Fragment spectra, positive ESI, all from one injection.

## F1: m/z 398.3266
81.0700   0.01 / 83.0857   0.19 (C6H11+) / 85.0285   0.42 (C4H5O2+) / 85.1013   0.02 (C6H13+) / 95.0855   0.01 / 97.1013   0.18 (C7H13+) / 111.1169   0.14 (C8H15+) / 125.1325   0.07 (C9H17+) / 139.1482   0.02 (C10H19+) / 144.1019   0.04 (C7H14NO2+) / 145.0494   0.03 (C6H9O4+) / 171.0652   0.01 / 195.2108   0.13 (C14H27+) / 219.2110   0.01 / 237.2214   0.02 (C16H29O+) / 339.2531   0.09 (C20H35O4+) / 357.1472   0.01 / 398.3266   1.00 (C23H44NO4+ (precursor))
Annotation: Fragments are those of a acylcarnitine. Mass fits CAR 16:1, C23H43NO4, as [M+H]+. Double-bond position and branching are not determined. Elutes at 4.8 min.

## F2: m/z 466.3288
75.0443   0.26 (C3H7O2+) / 81.0701   0.18 (C6H9+) / 83.0856   0.56 (C6H11+) / 85.1012   0.15 (C6H13+) / 95.0854   0.34 (C7H11+) / 97.1013   0.60 (C7H13+) / 98.9841   0.94 (H4O4P+) / 109.1010   0.18 (C8H13+) / 111.1168   0.31 (C8H15+) / 124.0157   0.15 (C2H7NO3P+) / 125.1326   0.14 (C9H17+) / 142.0261   0.17 (C2H9NO4P+) / 155.0104   0.35 (C3H8O5P+) / 168.0785   0.61 (C5H15NO3P+) / 173.0209   1.00 (C3H10O6P+) / 307.2994   0.10 (C21H39O+) / 423.2869   0.78 (C21H44O6P+) / 448.3193   0.18 (C23H47NO5P+)
Annotation: Ion formula C23H49NO6P+; adduct and structure open. Class: Glycerophospholipids. Elutes at 5.1 min.

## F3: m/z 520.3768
98.0964   0.26 (C6H12N+) / 104.1071   0.06 (C5H14NO+) / 116.1070   1.00 (C6H14NO+) / 184.0731   0.02 / 196.0734   0.07 (C6H15NO4P+) / 520.3755   0.20 (C27H55NO6P+ (precursor))
Annotation: Ion formula C27H55NO6P+; adduct and structure open. This ion alone may not settle the call. Elutes at 5.1 min.

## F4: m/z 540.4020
86.0965   0.12 (C5H12N+) / 104.1070   1.00 (C5H14NO+) / 124.9999   0.07 (C2H6O4P+) / 184.0732   0.18 (C5H15NO4P+) / 540.4020   0.32 (C27H59NO7P+ (precursor))
Annotation: Ion formula C27H59NO7P+; adduct and structure open. Elutes at 5.4 min.

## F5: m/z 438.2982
84.0807   0.07 (C5H10N+) / 98.9843   0.03 (H4O4P+) / 155.0101   0.09 (C3H8O5P+) / 184.0735   0.04 / 266.2842   1.00 (C18H36N+) / 284.2945   0.51 (C18H38NO+) / 350.3443   0.02 / 364.2606   0.09 (C18H39NO4P+) / 420.2868   0.29 (C21H43NO5P+) / 438.2978   0.40 (C21H45NO6P+ (precursor))
Annotation: C21H44NO6P, seen as [M+H]+: LPE O-16:1. Double-bond position and branching are not determined. Elutes at 5.0 min.

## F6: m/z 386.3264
85.0285   1.00 (C4H5O2+) / 144.1023   0.02 / 153.0912   0.04 / 184.0730   0.03 / 327.2532   0.10 (C19H35O4+) / 386.3265   0.76 (C22H44NO4+ (precursor))
Annotation: Lipid: CAR 15:0 (C22H43NO4, [M+H]+). The spectrum gives chain length, not branching or attachment site. Elutes at 4.9 min.

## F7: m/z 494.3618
86.0966   0.10 (C5H12N+) / 104.1070   1.00 (C5H14NO+) / 116.1069   0.08 (C6H14NO+) / 124.9999   0.06 (C2H6O4P+) / 184.0732   0.14 (C5H15NO4P+) / 494.3605   0.31 (C25H53NO6P+ (precursor))
Annotation: Lipid LPC O-17:1 (C25H52NO6P, [M+H]+); chains and positions are not fixed. Elutes at 5.0 min.

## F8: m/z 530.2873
79.0544   0.12 (C6H7+) / 81.0700   0.10 (C6H9+) / 91.0541   0.19 (C7H7+) / 93.0699   0.14 (C7H9+) / 95.0854   0.14 (C7H11+) / 103.0390   1.00 (C4H7O3+) / 104.1069   0.11 (C5H14NO+) / 105.0701   0.17 (C8H9+) / 117.0700   0.07 (C9H9+) / 119.0855   0.18 (C9H11+) / 121.1011   0.07 (C9H13+) / 131.0851   0.06 (C10H11+) / 133.1011   0.14 (C10H13+) / 145.1012   0.06 (C11H13+) / 157.0501   0.18 (C7H9O4+) / 157.1011   0.06 (C12H13+) / 203.1798   0.16 (C15H23+) / 389.2684   0.54 (C24H37O4+)
Annotation: Ion formula C26H45NO8P+; adduct and structure open. Elutes at 4.9 min.

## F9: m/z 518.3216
86.0965   0.13 (C5H12N+) / 104.1070   1.00 (C5H14NO+) / 146.9817   0.20 (C2H5NaO4P+) / 313.2736   0.12 (C19H37O3+) / 459.2479   0.70 (C21H41NaO7P+) / 518.3207   0.22 (C24H50NNaO7P+ (precursor))
Annotation: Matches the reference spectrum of LPC 16:0: C24H50NO7P, ion [M+Na]+. Elutes at 4.9 min.

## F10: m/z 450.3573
79.0541   0.02 (C6H7+) / 81.0700   0.31 (C6H9+) / 83.0856   0.03 (C6H11+) / 85.0284   0.28 (C4H5O2+) / 93.0696   0.02 (C7H9+) / 95.0855   0.17 (C7H11+) / 97.1011   0.01 (C7H13+) / 107.0852   0.03 (C8H11+) / 109.1010   0.12 (C8H13+) / 121.1011   0.02 (C9H13+) / 123.1167   0.07 (C9H15+) / 135.1166   0.02 (C10H15+) / 137.1323   0.09 (C10H17+) / 144.1018   0.05 (C7H14NO2+) / 147.1167   0.02 (C11H15+) / 184.0729   0.03 (C9H12O4+•) / 335.2245   0.02 / 450.3575   1.00 (C27H48NO4+ (precursor))
Annotation: Ion formula C27H48NO4+; adduct and structure open. Elutes at 5.1 min.

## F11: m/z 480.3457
81.0701   0.05 / 83.0856   0.08 / 86.0965   0.10 (C5H12N+) / 95.0854   0.08 / 97.1013   0.07 / 104.1070   1.00 (C5H14NO+) / 107.0855   0.03 / 109.1012   0.04 (C8H13+) / 111.1169   0.03 / 121.1012   0.03 / 124.9998   0.10 (C2H6O4P+) / 135.1170   0.03 (C10H15+) / 140.0681   0.03 / 168.0786   0.03 / 184.0735   0.22 (C5H15NO4P+) / 308.2948   0.02 (C20H38NO+) / 339.2897   0.75 (C21H39O3+) / 480.3465   0.25 (C24H51NO6P+ (precursor))
Annotation: [M+H]+ of C24H50NO6P. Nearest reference: LPC O-16:1; the fit is partial. Elutes at 4.8 min.

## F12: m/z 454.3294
75.0443   0.93 (C3H7O2+) / 83.0855   0.07 (C6H11+) / 85.1014   0.40 (C6H13+) / 97.1012   0.07 (C7H13+) / 98.9843   0.60 (H4O4P+) / 111.1167   0.07 (C8H15+) / 124.0158   0.11 (C2H7NO3P+) / 142.0263   0.13 (C2H9NO4P+) / 155.0103   0.26 (C3H8O5P+) / 173.0207   0.23 (C3H10O6P+) / 184.0735   0.11 (C5H15NO4P+) / 313.3095   0.36 (C20H41O2+) / 367.2824   0.06 / 393.2782   0.07 (C20H42O5P+) / 411.2361   0.09 / 411.2873   1.00 (C20H44O6P+) / 436.3160   0.13 / 454.3286   0.15 (C22H49NO6P+ (precursor))
Annotation: Ion formula C22H49NO6P+; adduct and structure open. Elutes at 5.2 min.

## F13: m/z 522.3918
86.0966   0.11 (C5H12N+) / 104.1070   1.00 (C5H14NO+) / 124.9998   0.06 (C2H6O4P+) / 184.0733   0.16 (C5H15NO4P+) / 522.3915   0.27 (C27H57NO6P+ (precursor))
Annotation: Lipid LPC O-19:1 (C27H56NO6P, [M+H]+); chains and positions are not fixed. Elutes at 5.5 min.

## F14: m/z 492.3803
109.0047   0.02 / 150.0679   0.03 / 168.0784   1.00 (C5H15NO3P+) / 474.3708   0.12 (C26H53NO4P+) / 492.3792   0.72 (C26H55NO5P+ (precursor))
Annotation: Ion formula C26H55NO5P+; adduct and structure open. Elutes at 5.2 min.

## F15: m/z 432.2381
95.0492   0.02 / 113.0596   0.02 / 119.0855   0.08 (C9H11+) / 131.0704   0.04 (C6H11O3+) / 133.0648   1.00 (C9H9O+) / 135.0804   0.02 / 144.1022   0.02 / 263.1283   0.03 / 281.1385   0.17 (C15H21O5+)
Annotation: Ion formula C24H34NO6+; adduct and structure open. Elutes at 4.9 min.

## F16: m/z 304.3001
90.9764   0.01 / 91.0543   0.35 (C7H7+) / 212.2371   0.21 (C14H30N+) / 304.2999   1.00 (C21H38N+ (precursor))
Annotation: [M]+ of C21H38N: Benzododecinium, CCCCCCCCCCCC[N+](C)(C)Cc1ccccc1, or an isomer much like it. Elutes at 4.9 min.
Chance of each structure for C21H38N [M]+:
  97% Benzododecinium, CCCCCCCCCCCC[N+](C)(C)Cc1ccccc1
  3% something else

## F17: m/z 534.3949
86.0965   0.12 (C5H12N+) / 104.1070   1.00 (C5H14NO+) / 125.0000   0.07 (C2H6O4P+) / 184.0733   0.15 (C5H15NO4P+) / 534.3920   0.25 (C28H57NO6P+ (precursor))
Annotation: Ion formula C28H57NO6P+; adduct and structure open. Elutes at 5.3 min.

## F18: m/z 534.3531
86.0965   0.13 (C5H12N+) / 104.1070   0.87 (C5H14NO+) / 146.9817   0.04 / 431.2529   0.10 (C20H41NaO6P+) / 475.2795   1.00 (C22H45NaO7P+) / 534.3528   0.18 (C25H54NNaO7P+ (precursor))
Annotation: Likely formula C25H54NO7P ([M+Na]+, ion C25H54NNaO7P+). Elutes at 4.8 min.
Chance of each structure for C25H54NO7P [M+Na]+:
  30% 1-O-(2-methoxyhexadecyl)-glycerol-3-phosphocholine, CCCCCCCCCCCCCCC(COCC(O)COP(=O)([O-])OCC[N+](C)(C)C)OC
  6% CCCCCCCCCCCCCCCC(C)(O)OCC(O)COP(=O)([O-])OCC[N+](C)(C)C
  6% CCCCCCCCCCCCCCC(O)COCC(COP(=O)([O-])OCC[N+](C)(C)C)OC
  58% something else

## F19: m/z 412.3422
81.0700   0.02 (C6H9+) / 83.0856   0.22 (C6H11+) / 85.0285   0.19 (C4H5O2+) / 85.1014   0.03 (C6H13+) / 95.0854   0.01 (C7H11+) / 97.1012   0.26 (C7H13+) / 111.1168   0.15 (C8H15+) / 125.1325   0.07 (C9H17+) / 139.1482   0.02 (C10H19+) / 144.1018   0.04 (C7H14NO2+) / 145.0493   0.03 (C6H9O4+) / 153.1633   0.02 (C11H21+) / 171.0650   0.01 / 209.2264   0.08 (C15H29+) / 251.2371   0.01 (C17H31O+) / 353.2683   0.07 (C21H37O4+) / 371.1629   0.02 / 412.3420   1.00 (C24H46NO4+ (precursor))
Annotation: Lipid: CAR 17:1 (C24H45NO4, [M+H]+). Double-bond position and branching are not determined. Elutes at 5.0 min.

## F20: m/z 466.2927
83.0856   0.04 / 95.0858   0.04 / 97.1011   0.04 (C7H13+) / 135.1158   0.03 / 168.0784   0.74 (C5H15NO3P+) / 184.0732   0.05 (C5H15NO4P+) / 247.9641   0.03 / 294.2787   0.13 (C19H36NO+) / 325.2737   1.00 (C20H37O3+) / 363.2898   0.03 / 379.2820   0.21 / 405.2402   0.05 (C20H38O6P+) / 448.3535   0.07
Annotation: Ion formula C22H45NO7P+; adduct and structure open. Class: Glycerophospholipids. Elutes at 5.0 min.

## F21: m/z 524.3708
86.0965   0.17 (C5H12N+) / 104.1070   0.80 (C5H14NO+) / 124.9998   0.07 (C2H6O4P+) / 184.0733   1.00 (C5H15NO4P+) / 341.3047   0.02 / 506.3601   0.07 (C26H53NO6P+) / 524.3704   0.26 (C26H55NO7P+ (precursor))
Annotation: [M+H]+ of LPC 18:0, C26H54NO7P (rule-based lipid annotation). Branching and the place of the chain on the backbone are not determined. Elutes at 5.5 min.

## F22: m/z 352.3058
85.1013   0.23 (C6H13+) / 87.9770   0.05 / 89.0598   1.00 / 102.0136   0.02 / 104.0134   0.02 / 107.0704   0.06 (C4H11O3+) / 132.9999   0.02 / 133.0859   0.45 / 151.0962   0.09 (C6H15O4+) / 177.1118   0.13 / 195.1225   0.89 (C8H19O5+) / 214.2507   0.02 / 321.3469   0.02 / 335.2790   0.32 (C18H39O5+)
Annotation: Likely formula C18H38O5 ([M+NH4]+, ion C18H42NO5+). Elutes at 5.0 min.
Chance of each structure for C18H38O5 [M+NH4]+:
  37% 2-[2-[2-(2-decoxyethoxy)ethoxy]ethoxy]ethanol, CCCCCCCCCCOCCOCCOCCOCCO
  5% 2-[2-[2-[2-(8-methylnonoxy)ethoxy]ethoxy]ethoxy]ethanol, CC(C)CCCCCCCOCCOCCOCCOCCO
  58% something else

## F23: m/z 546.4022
85.1013   0.24 (C6H13+) / 87.0441   0.11 (C4H7O2+) / 89.0597   1.00 / 93.0698   0.05 (C7H9+) / 104.1069   0.20 / 121.0647   0.38 (C8H9O+) / 133.0859   0.69 / 147.0804   0.11 (C10H11O+) / 165.0910   0.26 (C10H13O2+) / 177.1121   0.23 / 209.1172   0.11 (C12H17O3+) / 247.2055   0.29 (C17H27O+) / 291.2318   0.36 (C19H31O2+) / 315.1810   0.05 (C16H27O6+) / 335.2574   0.08 / 403.2325   0.24 (C20H35O8+) / 487.2787   0.13 / 529.3729   0.26 (C29H53O8+)
Annotation: Ion formula C29H56NO8+; adduct and structure open. Class: Benzene and substituted derivatives. Elutes at 5.5 min.

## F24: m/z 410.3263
81.0700   0.07 (C6H9+) / 83.0858   0.06 (C6H11+) / 85.0285   0.83 (C4H5O2+) / 95.0853   0.09 (C7H11+) / 97.1012   0.05 (C7H13+) / 109.1013   0.09 (C8H13+) / 119.0859   0.02 / 123.0809   0.02 / 133.1016   0.04 (C10H13+) / 144.1020   0.07 (C7H14NO2+) / 151.9736   0.02 / 184.0725   0.05 / 207.2094   0.03 / 207.9539   0.02 / 231.2109   0.05 (C17H27+) / 329.0912   0.02 / 351.2545   0.11 (C21H35O4+) / 410.3263   1.00 (C24H44NO4+ (precursor))
Annotation: Fragments are those of a acylcarnitine. Mass fits CAR 17:2, C24H43NO4, as [M+H]+. The chain is known only by its carbons and double bonds. Elutes at 5.0 min.

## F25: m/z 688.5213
86.0967   0.02 / 87.0441   0.10 (C4H7O2+) / 89.0597   1.00 (C4H9O2+) / 131.0700   0.03 / 133.0858   0.78 (C6H13O3+) / 177.1120   0.28 (C8H17O4+) / 184.0732   0.23 (C9H12O4+•) / 221.1385   0.04 / 283.1734   0.03 / 327.2035   0.02 / 503.3048   0.17 (C22H47O12+) / 511.5398   0.02 / 629.3453   0.02 / 688.5273   0.02 (C34H74NO12+ (precursor))
Annotation: Likely formula C34H70O12 ([M+NH4]+, ion C34H74NO12+). Class: Organooxygen compounds. Elutes at 5.5 min.
Chance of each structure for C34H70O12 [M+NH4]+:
  36% CCCCCCCCCCCCOCCOCCOCCOCCOCCOCCOCCOCCOCCOCCOCCO
  4% CCCCCCCCCCC(C)OCCOCCOCCOCCOCCOCCOCCOCCOCCOCCOCCO (in silico)
  60% something else

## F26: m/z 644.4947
87.0442   0.06 (C4H7O2+) / 89.0598   1.00 (C4H9O2+) / 107.0703   0.02 (C4H11O3+) / 117.0910   0.02 (C6H13O2+) / 131.0703   0.03 (C6H11O3+) / 133.0859   0.73 (C6H13O3+) / 177.1121   0.24 (C8H17O4+) / 184.0734   0.04 / 221.1383   0.05 (C10H21O5+) / 283.1743   0.02 (C12H27O7+) / 371.2274   0.03 (C16H35O9+) / 459.2188   0.02 / 459.2800   0.27 (C20H43O11+) / 644.4957   0.05 (C32H70NO11+ (precursor))
Annotation: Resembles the [M+NH4]+ spectrum of Polidocanol (CCCCCCCCCCCCOCCOCCOCCOCCOCCOCCOCCOCCOCCO, m/z 600.4681); the precursor differs by +C2H4O. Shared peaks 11, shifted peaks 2. Likely C32H66O11, observed as [M+NH4]+. The scaffold is a hypothesis. Elutes at 5.6 min.

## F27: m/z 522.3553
86.0965   0.17 (C5H12N+) / 104.1069   0.79 (C5H14NO+) / 124.9997   0.08 (C2H6O4P+) / 184.0732   1.00 (C5H15NO4P+) / 504.3446   0.09 (C26H51NO6P+) / 522.3552   0.27 (C26H53NO7P+ (precursor))
Annotation: Lipid: LPC 18:1 (C26H52NO7P, [M+H]+). Double-bond position and branching are not determined. Elutes at 5.0 min.

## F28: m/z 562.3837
86.0965   0.14 (C5H12N+) / 104.1070   0.86 (C5H14NO+) / 146.9816   0.04 (C2H5NaO4P+) / 459.2838   0.08 (C22H45NaO6P+) / 503.3105   1.00 (C24H49NaO7P+) / 562.3829   0.16 (C27H58NNaO7P+ (precursor))
Annotation: Likely formula C27H58NO7P ([M+Na]+, ion C27H58NNaO7P+). Class: Glycerophospholipids. Elutes at 5.4 min.

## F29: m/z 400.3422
85.0285   1.00 (C4H5O2+) / 95.0855   0.02 / 144.1019   0.03 / 341.2686   0.11 (C20H37O4+) / 400.3420   0.79 (C23H46NO4+ (precursor))
Annotation: Lipid: CAR 16:0 (C23H45NO4, [M+H]+). Branching and the place of the chain on the backbone are not determined. Elutes at 5.0 min.

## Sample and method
Sample origin: Tunicata
Acquired on: Q Exactive
Preparation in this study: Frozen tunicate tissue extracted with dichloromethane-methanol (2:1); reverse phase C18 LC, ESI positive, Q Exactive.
Material: tunicate tissue
Method: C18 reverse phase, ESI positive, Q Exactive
Strain: Didemnum sp 006 RSA SPN Brightorangecrust
Extract: dichloromethane-methanol (2:1)
Project: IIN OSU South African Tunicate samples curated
